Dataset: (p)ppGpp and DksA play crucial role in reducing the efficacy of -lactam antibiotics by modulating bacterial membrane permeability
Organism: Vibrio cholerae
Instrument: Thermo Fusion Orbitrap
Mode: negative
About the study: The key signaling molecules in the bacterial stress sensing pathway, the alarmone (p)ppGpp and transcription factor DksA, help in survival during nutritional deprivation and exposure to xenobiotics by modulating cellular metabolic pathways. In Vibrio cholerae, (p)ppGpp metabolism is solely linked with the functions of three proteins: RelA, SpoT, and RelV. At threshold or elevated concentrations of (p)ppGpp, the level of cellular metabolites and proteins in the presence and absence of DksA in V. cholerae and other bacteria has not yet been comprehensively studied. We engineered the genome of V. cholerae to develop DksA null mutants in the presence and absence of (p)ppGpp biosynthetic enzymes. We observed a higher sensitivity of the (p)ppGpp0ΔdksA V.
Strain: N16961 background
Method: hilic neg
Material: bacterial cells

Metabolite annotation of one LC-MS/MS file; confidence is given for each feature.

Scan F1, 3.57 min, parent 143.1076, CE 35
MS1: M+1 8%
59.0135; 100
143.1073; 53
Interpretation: Ion C8H15O2-, likely [M-H]- of C8H16O2; structure open. Confidence 0.95.
Chance of each structure for C8H16O2 [M-H]-: Hexyl acetate, CCCCCCOC(C)=O (25%) | not listed (75%)

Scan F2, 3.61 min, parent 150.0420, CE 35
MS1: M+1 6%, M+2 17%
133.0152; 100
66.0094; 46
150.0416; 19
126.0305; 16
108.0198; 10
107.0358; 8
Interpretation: Fragments: 108.0198 C4H2N3O-, 107.0358 C4H3N4-. [M-H]-, C5H5N5O, Nc1nc2nc[nH]c2c(=O)[nH]1, guanine [level 2]. Compound class: Organoheterocyclic compounds > Imidazopyrimidines.

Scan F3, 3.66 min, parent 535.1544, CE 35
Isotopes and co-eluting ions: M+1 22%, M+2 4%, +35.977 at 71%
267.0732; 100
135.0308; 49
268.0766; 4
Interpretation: The ion is C20H23N8O10-. Likely class: Purine nucleosides. Confidence 0.99.

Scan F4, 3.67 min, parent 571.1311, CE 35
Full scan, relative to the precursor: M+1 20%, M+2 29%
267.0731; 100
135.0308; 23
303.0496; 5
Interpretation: The ion is C20H24ClN8O10-. Another ion of the same compound would help confirm this. Confidence 0.97.

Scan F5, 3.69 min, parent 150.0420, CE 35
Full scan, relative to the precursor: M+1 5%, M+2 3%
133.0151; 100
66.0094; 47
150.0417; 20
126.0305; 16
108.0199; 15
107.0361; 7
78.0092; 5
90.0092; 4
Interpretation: Main product ions: 108.0199 C4H2N3O-, 107.0361 C4H3N4-, 78.0092 C3N3-. Neutral formula C5H5N5O ([M-H]-); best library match guanine, SMILES O=c1[nH]c(N)nc2nc[nH]c12. Class: Organoheterocyclic compounds / Imidazopyrimidines.

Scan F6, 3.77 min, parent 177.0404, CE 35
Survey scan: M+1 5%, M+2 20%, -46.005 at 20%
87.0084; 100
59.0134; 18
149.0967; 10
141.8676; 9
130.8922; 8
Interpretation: Peaks explained: 87.0084 C3H3O3-, 59.0134 C2H3O2-. The ion is C6H9O6-. Confidence 0.99.

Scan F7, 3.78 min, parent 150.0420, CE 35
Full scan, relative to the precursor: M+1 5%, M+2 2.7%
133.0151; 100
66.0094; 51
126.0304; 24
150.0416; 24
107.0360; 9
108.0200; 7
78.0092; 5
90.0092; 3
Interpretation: Peaks explained: 108.0200 C4H2N3O-, 107.0360 C4H3N4-, 90.0092 C4N3-, 78.0092 C3N3-. [M-H]-, C5H5N5O, c1(N)nc2nc[nH]c2c(=O)[nH]1, guanine [level 2]. Compound class: Imidazopyrimidines.

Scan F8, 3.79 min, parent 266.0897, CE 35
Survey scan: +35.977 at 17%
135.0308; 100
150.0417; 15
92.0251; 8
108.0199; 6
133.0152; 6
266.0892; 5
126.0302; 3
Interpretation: Peaks explained: 150.0417 C5H4N5O-, 135.0308 C5H3N4O-, 108.0199 C4H2N3O-, 92.0251 C4H2N3-. Ion C10H12N5O4-, likely [M-H]- of C10H13N5O4; structure open. Likely class: Purine nucleosides. Confidence 1.00.
Chance of each structure for C10H13N5O4 [M-H]-: 2'-Deoxyguanosine, N=c1nc(O)c2ncn(C3CC(O)C(CO)O3)c2[nH]1 (8%) | NC1C(O)C(CO)OC1n1cnc2c(=O)[nH]cnc21 (5%) | Nc1nc2c(ncn2CC2(CO)OC2CO)c(=O)[nH]1 (4%) | not listed (83%)

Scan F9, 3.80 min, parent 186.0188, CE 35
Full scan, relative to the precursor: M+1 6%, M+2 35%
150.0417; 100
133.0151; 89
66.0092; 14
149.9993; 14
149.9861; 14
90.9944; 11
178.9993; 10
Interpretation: The ion is C5H5ClN5O-. Confidence 0.97.

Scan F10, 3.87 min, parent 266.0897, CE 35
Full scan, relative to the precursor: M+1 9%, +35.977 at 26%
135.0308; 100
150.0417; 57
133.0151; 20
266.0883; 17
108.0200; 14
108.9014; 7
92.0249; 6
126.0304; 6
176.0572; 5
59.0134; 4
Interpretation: Peaks explained: 150.0417 C5H4N5O-, 135.0308 C5H3N4O-. Ion C10H12N5O4-, likely [M-H]- of C10H13N5O4; structure open. Likely class: Purine nucleosides. Confidence 1.00.
Chance of each structure for C10H13N5O4 [M-H]-: 2'-Deoxyguanosine, N=c1nc(O)c2ncn(C3CC(O)C(CO)O3)c2[nH]1 (8%) | NC1C(O)C(CO)OC1n1cnc2c(=O)[nH]cnc21 (5%) | Nc1nc2c(ncn2CC2(CO)OC2CO)c(=O)[nH]1 (4%) | not listed (83%)

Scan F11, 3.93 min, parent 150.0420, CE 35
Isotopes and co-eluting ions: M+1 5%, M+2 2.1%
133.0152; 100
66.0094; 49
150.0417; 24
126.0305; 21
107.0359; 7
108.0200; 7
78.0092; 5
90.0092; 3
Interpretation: Fragments: 108.0200 C4H2N3O-, 107.0359 C4H3N4-, 90.0092 C4N3-, 78.0092 C3N3-. [M-H]-, C5H5N5O, Nc1nc2nc[nH]c2c(=O)[nH]1, guanine [level 2]. Class: Organoheterocyclic compounds / Imidazopyrimidines. May be an in-source fragment of F10.

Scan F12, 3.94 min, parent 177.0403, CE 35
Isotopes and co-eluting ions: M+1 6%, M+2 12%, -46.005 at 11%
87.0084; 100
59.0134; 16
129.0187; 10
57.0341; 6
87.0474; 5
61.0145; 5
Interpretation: Peaks explained: 87.0084 C3H3O3-, 59.0134 C2H3O2-. The ion is C6H9O6-. Likely class: Keto acids and derivatives. Confidence 1.00.

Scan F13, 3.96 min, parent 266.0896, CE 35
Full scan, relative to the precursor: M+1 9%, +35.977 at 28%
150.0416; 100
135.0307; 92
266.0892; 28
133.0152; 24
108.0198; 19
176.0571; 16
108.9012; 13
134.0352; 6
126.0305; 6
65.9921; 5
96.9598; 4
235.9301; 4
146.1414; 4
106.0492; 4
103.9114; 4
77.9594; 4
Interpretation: Ion C10H12N5O4-, likely [M-H]- of C10H13N5O4; structure open. Likely class: Purine nucleosides. Confidence 0.98.
Chance of each structure for C10H13N5O4 [M-H]-: 2'-Deoxyguanosine, N=c1nc(O)c2ncn(C3CC(O)C(CO)O3)c2[nH]1 (8%) | NC1C(O)C(CO)OC1n1cnc2c(=O)[nH]cnc21 (5%) | Nc1nc2c(ncn2CC2(CO)OC2CO)c(=O)[nH]1 (4%) | not listed (83%)

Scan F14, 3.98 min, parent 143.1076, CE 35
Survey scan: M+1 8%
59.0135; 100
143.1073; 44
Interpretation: Ion C8H15O2-, likely [M-H]- of C8H16O2; structure open. Confidence 0.95.
Chance of each structure for C8H16O2 [M-H]-: Hexyl acetate, CCCCCCOC(C)=O (25%) | not listed (75%)

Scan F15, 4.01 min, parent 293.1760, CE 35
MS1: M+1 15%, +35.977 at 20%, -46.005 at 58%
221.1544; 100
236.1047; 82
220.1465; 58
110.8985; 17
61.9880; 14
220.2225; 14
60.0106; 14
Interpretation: The ion is C17H25O4-. Confidence 1.00.

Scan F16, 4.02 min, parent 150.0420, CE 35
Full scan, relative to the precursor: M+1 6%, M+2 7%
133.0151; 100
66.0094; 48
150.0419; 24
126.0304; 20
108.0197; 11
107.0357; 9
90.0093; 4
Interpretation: Assigned ions: 108.0197 C4H2N3O-, 107.0357 C4H3N4-. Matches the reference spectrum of guanine. Formula C5H5N5O, ion [M-H]-, structure n1c(N)[nH]c(=O)c2[nH]cnc12. (Organoheterocyclic compounds / Imidazopyrimidines) May be an in-source fragment of F13.

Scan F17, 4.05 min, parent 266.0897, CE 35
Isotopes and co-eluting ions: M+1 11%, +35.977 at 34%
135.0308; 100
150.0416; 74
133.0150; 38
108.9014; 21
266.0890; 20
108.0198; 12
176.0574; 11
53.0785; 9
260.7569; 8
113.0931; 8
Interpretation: Fragments: 176.0574 C7H6N5O-, 150.0416 C5H4N5O-, 135.0308 C5H3N4O-, 108.0198 C4H2N3O-. Ion C10H12N5O4-, likely [M-H]- of C10H13N5O4; structure open. Likely class: Purine nucleosides. Confidence 0.98.
Chance of each structure for C10H13N5O4 [M-H]-: 2'-Deoxyguanosine, N=c1nc(O)c2ncn(C3CC(O)C(CO)O3)c2[nH]1 (8%) | NC1C(O)C(CO)OC1n1cnc2c(=O)[nH]cnc21 (5%) | Nc1nc2c(ncn2CC2(CO)OC2CO)c(=O)[nH]1 (4%) | not listed (83%)

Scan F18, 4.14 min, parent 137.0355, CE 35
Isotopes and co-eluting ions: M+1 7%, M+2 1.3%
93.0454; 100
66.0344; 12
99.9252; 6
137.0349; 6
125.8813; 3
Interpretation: Ion C6H5N2O2-, likely [M-H]- of C6H6N2O2; structure open. Confidence 0.98.
Chance of each structure for C6H6N2O2 [M-H]-: Urocanic acid, O=C(O)C=Cc1cnc[nH]1 (26%) | 2-aminonicotinic acid, Nc1ncccc1C(=O)O (8%) | 6-aminonicotinic acid, Nc1ccc(C(=O)O)cn1 (3%) | not listed (63%)
